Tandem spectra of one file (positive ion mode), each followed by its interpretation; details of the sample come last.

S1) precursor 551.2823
70.0652 8 C4H8N+
86.0964 100 C5H12N+
120.0807 29 C8H10N+
156.0290 4 C6H6NO4+
173.0557 12 C6H9N2O4+
176.1069 16 C11H14NO+
187.1440 11 C9H19N2O2+
190.0821 23 C6H12N3O4+
215.1395 5 C10H19N2O3+
221.1285 23 C12H17N2O2+
228.1343 8 C10H18N3O3+
231.1128 30 C13H15N2O2+
249.1231 18 C13H17N2O3+
479.2668 5
Identity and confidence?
Likely formula C25H38N6O8 ([M+H]+, ion C25H39N6O8+). Likely class: Carboxylic acids and derivatives. Confidence 0.99. Elutes at 3.0 min.
Ranked candidates for C25H38N6O8 [M+H]+: 10% CCC(C)C(NC(=O)C(NC(=O)C(N)Cc1ccccc1)C(C)O)C(=O)NC(CC(N)=O)C(=O)NCC(=O)O (in silico); 90% something else

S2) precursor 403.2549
70.0653 7 C4H8N+
72.0808 2
74.0599 2
86.0964 100 C5H12N+
87.0998 2
142.1226 8 C8H16NO+
143.1176 5 C7H15N2O+
169.1333 3
171.1128 2
187.1441 42 C9H19N2O2+
189.1233 20 C8H17N2O3+
197.1282 16 C10H17N2O2+
215.1389 20 C10H19N2O3+ (C8H16N2O3 lost)
290.1715 2
Best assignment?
Likely formula C18H34N4O6 ([M+H]+, ion C18H35N4O6+). Likely class: Polypeptides. Confidence 0.97. Elutes at 3.0 min.

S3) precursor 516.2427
70.0652 4 C4H8N+
86.0964 6 C5H12N+
173.1284 4 C8H17N2O2+
300.1316 10 C14H19N3NaO3+
328.1265 14 C15H19N3NaO4+ (C8H16N2O3 lost)
346.1372 8 C15H21N3NaO5+ (C8H14N2O2 lost)
369.1888 9
413.2157 39 C20H30N4NaO4+ (C3H5NO3 lost)
425.1880 6 C16H28N5NaO7+•
441.2106 4 C21H30N4NaO5+ (C2H5NO2 lost)
459.2216 11 C21H32N4NaO6+ (C2H3NO lost)
472.2149 14
498.2314 6 C23H33N5NaO6+ (H2O lost)
516.2427 100 precursor
Annotation?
Likely formula C23H35N5O7 ([M+Na]+, ion C23H35N5NaO7+). Confidence 1.00. Elutes at 3.0 min.

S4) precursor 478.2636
70.0652 7 C4H8N+
72.0809 2
86.0963 3
120.0808 2
215.1386 3
229.1548 2
236.1368 2
237.1203 2
264.1309 2
282.1423 14 C11H21N3NaO4+ (C10H16N2O2 lost)
378.2106 3
379.1948 100 C16H28N4NaO5+ (C5H9NO lost)
380.1971 8
478.2633 76 precursor
Which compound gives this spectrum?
Likely formula C21H37N5O6 ([M+Na]+, ion C21H37N5NaO6+). Likely class: Polypeptides. Confidence 0.99. Elutes at 3.1 min.

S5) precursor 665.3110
70.0653 12 C4H8N+
86.0964 8 C5H12N+
236.1365 6 C10H19N3NaO2+
249.0847 10 C10H14N2NaO4+
251.1364 42 C11H20N2NaO3+
267.0945 13 C10H16N2NaO5+
308.1213 45 C12H19N3NaO5+
380.1788 48 C16H27N3NaO6+
409.1687 56
437.1634 50
455.1756 14 C17H28N4NaO9+
552.2277 100 C22H35N5NaO10+ (C6H11NO lost)
553.2289 11
665.3112 65 precursor
Identity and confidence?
Likely formula C28H46N6O11 ([M+Na]+, ion C28H46N6NaO11+). Likely class: Polypeptides. Confidence 0.98. Elutes at 3.1 min.

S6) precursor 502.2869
70.0652 6 C4H8N+
86.0964 100 C5H12N+
90.0550 4 C3H8NO2+
143.1178 7 C7H15N2O+
171.1127 13 C8H15N2O2+
201.0869 31 C8H13N2O4+
215.1390 5 C10H19N2O3+
219.0971 4
229.1545 4 C11H21N2O3+
243.1337 8 C11H19N2O4+
246.1236 12 C13H16N3O2+
274.1194 2
284.1967 4
300.1557 3
What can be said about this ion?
Likely formula C22H39N5O8 ([M+H]+, ion C22H40N5O8+). Likely class: Polypeptides. Confidence 0.98. Elutes at 3.1 min.
Ranked candidates for C22H39N5O8 [M+H]+: 5% CCC(C)C(N)C(=O)NCC(=O)NC(CC(C)C)C(=O)NC(CCC(=O)O)C(=O)NC(C)C(=O)O (in silico); 5% CCC(C)C(N)C(=O)NCC(=O)NC(C(=O)NC(CCC(=O)O)C(=O)NC(C)C(=O)O)C(C)CC (in silico); 90% something else

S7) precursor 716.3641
70.0652 21 C4H8N+
72.0809 19 C4H10N+
86.0601 7 C4H8NO+
86.0964 10 C5H12N+
127.0863 3
155.0816 7 C7H11N2O2+
171.0764 14 C7H11N2O3+
201.1229 4
247.1110 100
248.1143 3
268.1292 6 C12H18N3O4+
286.1400 3
304.1323 19
417.1798 32
Identity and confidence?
Likely formula C31H53N7O10S ([M+H]+, ion C31H54N7O10S+). Confidence 0.95. Elutes at 3.1 min.

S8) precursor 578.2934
70.0653 25 C4H8N+
86.0964 28 C5H12N+
87.0554 20 C3H7N2O+
115.0502 7 C4H7N2O2+
120.0807 12 C8H10N+
132.0768 63 C4H10N3O2+
209.0557 13 C9H9N2O4+
223.1077 8 C11H15N2O3+
226.0821 42 C9H12N3O4+
233.1649 7 C14H21N2O+
243.1087 100 C9H15N4O4+
263.1388 17 C14H19N2O3+
293.1604 9
356.1922 16 C15H26N5O5+
Best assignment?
Likely formula C26H39N7O8 ([M+H]+, ion C26H40N7O8+). Likely class: Polypeptides. Confidence 0.99. Elutes at 3.1 min.
Ranked candidates for C26H39N7O8 [M+H]+: 13% CC(C)CC(NC(=O)C(CCC(N)=O)NC(=O)C(N)CC(N)=O)C(=O)NC(Cc1ccccc1)C(=O)NCC(=O)O (in silico); 87% something else

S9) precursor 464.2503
70.0652 13 C4H8N+
83.0602 5 C4H7N2+
86.0964 15 C5H12N+
101.0709 5 C4H9N2O+
120.0808 100 C8H10N+
129.0659 19 C5H9N2O2+
169.1338 8 C9H17N2O+
196.1444 60 C10H18N3O+
197.1284 47 C10H17N2O2+
214.1548 65 C10H20N3O2+
223.1076 26 C11H15N2O3+
224.1391 19 C11H18N3O2+
229.1553 5 C11H21N2O3+
242.1499 7 C11H20N3O3+
Annotation?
Likely formula C22H33N5O6 ([M+H]+, ion C22H34N5O6+). Likely class: Polypeptides. Confidence 1.00. Elutes at 3.1 min.
Ranked candidates for C22H33N5O6 [M+H]+: 16% CCC(C)C(NC(=O)C(N)CCC(N)=O)C(=O)NC(Cc1ccccc1)C(=O)NCC(=O)O (in silico); 5% CC(C)CC(NC(=O)C(N)CCC(N)=O)C(=O)NC(Cc1ccccc1)C(=O)NCC(=O)O (in silico); 79% something else

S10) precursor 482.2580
211.1049 1
266.1472 3
294.1425 2
324.1904 1
325.1476 13 C12H22N4NaO5+ (C8H15NO2 lost)
351.1636 5 C14H24N4NaO5+ (C6H13NO2 lost)
369.1740 100 C14H26N4NaO6+ (C6H11NO lost)
370.1768 5
438.2313 6 C18H33N5NaO6+ (C2H4O lost)
464.2488 3
482.2580 55 precursor
Identity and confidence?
Likely formula C20H37N5O7 ([M+Na]+, ion C20H37N5NaO7+). Confidence 0.99. Elutes at 3.2 min.

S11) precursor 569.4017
70.0653 48 C4H8N+
72.0808 12 C4H10N+
86.0964 28 C5H12N+
101.0709 28 C4H9N2O+
129.1023 31 C6H13N2O+
171.0764 26 C7H11N2O3+
185.1647 14 C10H21N2O+
229.1546 100 C11H21N2O3+
242.1861 36 C12H24N3O2+
256.1656 35 C12H22N3O3+
302.1718 20 C13H24N3O5+
323.2438 8 C17H31N4O2+
341.2547 33 C17H33N4O3+
399.2234 29 C18H31N4O6+ (C10H22N2 lost)
Best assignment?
Likely formula C28H52N6O6 ([M+H]+, ion C28H53N6O6+). Confidence 0.99. Elutes at 3.2 min.

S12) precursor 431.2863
70.0652 9 C4H8N+
72.0809 7 C4H10N+
74.0601 2
86.0964 94 C5H12N+
101.0711 6 C4H9N2O+
118.0862 1
129.1023 3
157.1335 5 C8H17N2O+
173.1285 100 C8H17N2O2+
185.1650 9 C10H21N2O+
201.1233 48 C9H17N2O3+
213.1598 3
229.1536 1
231.1703 31 C11H23N2O3+
Annotation?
Likely formula C20H38N4O6 ([M+H]+, ion C20H39N4O6+). Confidence 0.99. Elutes at 3.2 min.

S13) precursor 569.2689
70.0653 26 C4H8N+
86.0966 19 C5H12N+
179.0426 20 C6H8N2NaO3+
181.0735 7 C10H10N2Na+
229.1538 11 C11H21N2O3+
320.1003 14 C16H15N3NaO3+
337.1262 33
355.1374 23 C16H20N4NaO4+
422.2160 100
450.2118 12 C22H29N5NaO4+ (C4H9NO3 lost)
468.2213 37 C22H31N5NaO5+ (C4H7NO2 lost)
507.2685 42 C25H36N6NaO4+ (CH2O3 lost)
525.2457 8
569.2687 53 precursor
Identity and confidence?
Likely formula C26H38N6O7 ([M+Na]+, ion C26H38N6NaO7+). Likely class: Polypeptides. Confidence 0.98. Elutes at 3.3 min.
Ranked candidates for C26H38N6O7 [M+Na]+: 13% CCC(C)C(NC(=O)C(CCC(N)=O)NC(=O)C(N)Cc1c[nH]c2ccccc12)C(=O)NC(C(=O)O)C(C)O (in silico); 5% CC(C)CC(NC(=O)C(CCC(N)=O)NC(=O)C(N)Cc1c[nH]c2ccccc12)C(=O)NC(C(=O)O)C(C)O (in silico); 82% something else

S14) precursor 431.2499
70.0652 14 C4H8N+
86.0964 100 C5H12N+
87.0997 4
132.1020 19 C6H14NO2+
143.1178 2
157.1336 96 C8H17N2O+
183.1127 4 C9H15N2O2+
185.1287 18 C9H17N2O2+
187.0711 6 C7H11N2O4+
187.1075 5 C8H15N2O3+
201.1233 20 C9H17N2O3+
212.0921 9 C10H14NO4+
229.1189 13 C10H17N2O4+
247.1288 19 C10H19N2O5+ (C9H16N2O2 lost)
Annotation?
Likely formula C19H34N4O7 ([M+H]+, ion C19H35N4O7+). Likely class: Polypeptides. Confidence 0.97. Elutes at 3.3 min.

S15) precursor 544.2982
70.0652 100 C4H8N+
86.0964 8 C5H12N+
132.1021 2
173.1285 23 C8H17N2O2+
185.0920 24 C8H13N2O3+
201.1232 6 C9H17N2O3+
213.0869 75 C9H13N2O4+
214.0908 3
231.0974 6 C9H15N2O5+
247.1287 15 C10H19N2O5+
280.1645 2
326.1708 2
344.1814 40 C15H26N3O6+
345.1840 2
What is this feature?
Likely formula C24H41N5O9 ([M+H]+, ion C24H42N5O9+). Confidence 1.00. Elutes at 3.4 min.

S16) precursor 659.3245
70.0652 100 C4H8N+
86.0964 69 C5H12N+
175.0715 3
185.0563 5
185.0919 27 C8H13N2O3+
201.1230 3
203.0660 6 C7H11N2O5+
213.0868 84 C9H13N2O4+
231.0974 7 C9H15N2O5+
247.1287 18 C10H19N2O5+
298.1404 7 C13H20N3O5+
326.1707 6 C15H24N3O5+
344.1814 65 C15H26N3O6+
345.1839 4
Annotation?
Ion formula C28H47N6O12+; adduct and structure open. Confidence 1.00. Elutes at 3.4 min.

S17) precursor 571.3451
70.0652 86 C4H8N+
72.0808 7 C4H10N+
86.0964 45 C5H12N+
127.0866 4
155.0815 38 C7H11N2O2+
169.0973 5 C8H13N2O2+
175.1076 6 C7H15N2O3+
187.1077 5 C8H15N2O3+
215.1387 3
254.1489 3
272.1602 100 C12H22N3O4+
273.1638 4
282.1802 4
385.2439 3
Which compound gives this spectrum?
Ion formula C26H47N6O8+; adduct and structure open. Another ion of the same compound would help confirm this. Confidence 0.91. Elutes at 3.4 min.

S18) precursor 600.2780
70.0653 20 C4H8N+
84.0445 8 C4H6NO+
86.0964 40 C5H12N+
101.0709 10 C4H9N2O+
130.0652 14 C9H8N+
143.1181 10 C7H15N2O+
159.0917 100 C10H11N2+
168.0770 11 C7H10N3O2+
186.0872 13 C7H12N3O3+
244.0923 20 C9H14N3O5+
284.0870 10 C11H14N3O6+
285.0864 22 C15H13N2O4+
301.1140 36 C11H17N4O6+
302.1156 12
Best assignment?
Ion formula C28H38N7O8+; adduct and structure open. Likely class: Carboxylic acids and derivatives. Confidence 0.99. Elutes at 3.4 min.

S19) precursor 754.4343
70.0652 37 C4H8N+
72.0809 17 C4H10N+
74.0601 8 C3H8NO+
171.1127 11 C8H15N2O2+
181.0969 10 C9H13N2O2+
185.1652 10 C10H21N2O+
199.1076 16 C9H15N2O3+
213.0870 6 C9H13N2O4+
213.1600 8 C11H21N2O2+
229.1545 100 C11H21N2O3+
296.1249 12
314.1347 10 C13H20N3O6+
328.1857 14
340.1868 9 C16H26N3O5+
Best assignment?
Ion formula C35H60N7O11+; adduct and structure open. Confidence 0.97. Elutes at 3.4 min.

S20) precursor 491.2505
70.0652 89 C4H8N+
86.0963 9 C5H12N+
120.0808 18 C8H10N+
183.1492 3
185.0921 3
191.1182 1
213.0870 2
217.0974 5 C12H13N2O2+
229.1545 100 C11H21N2O3+
230.1592 4
235.1074 5 C12H15N2O3+
263.1024 3
263.1384 4
344.1799 1
Identity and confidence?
Ion formula C24H35N4O7+; adduct and structure open. Confidence 1.00. Elutes at 3.4 min.

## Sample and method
Organism listed for the study: Mammalia
Mass spectrometer: Q Exactive
Study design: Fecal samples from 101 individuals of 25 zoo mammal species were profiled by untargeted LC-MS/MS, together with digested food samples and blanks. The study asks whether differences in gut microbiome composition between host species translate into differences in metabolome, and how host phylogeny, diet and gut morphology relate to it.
Material: in vitro digested food
Extract: 50% methanol
Method: LC-MS/MS, Q Exactive, DDA
Study: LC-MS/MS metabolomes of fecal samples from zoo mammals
Keywords: Feces
MassIVE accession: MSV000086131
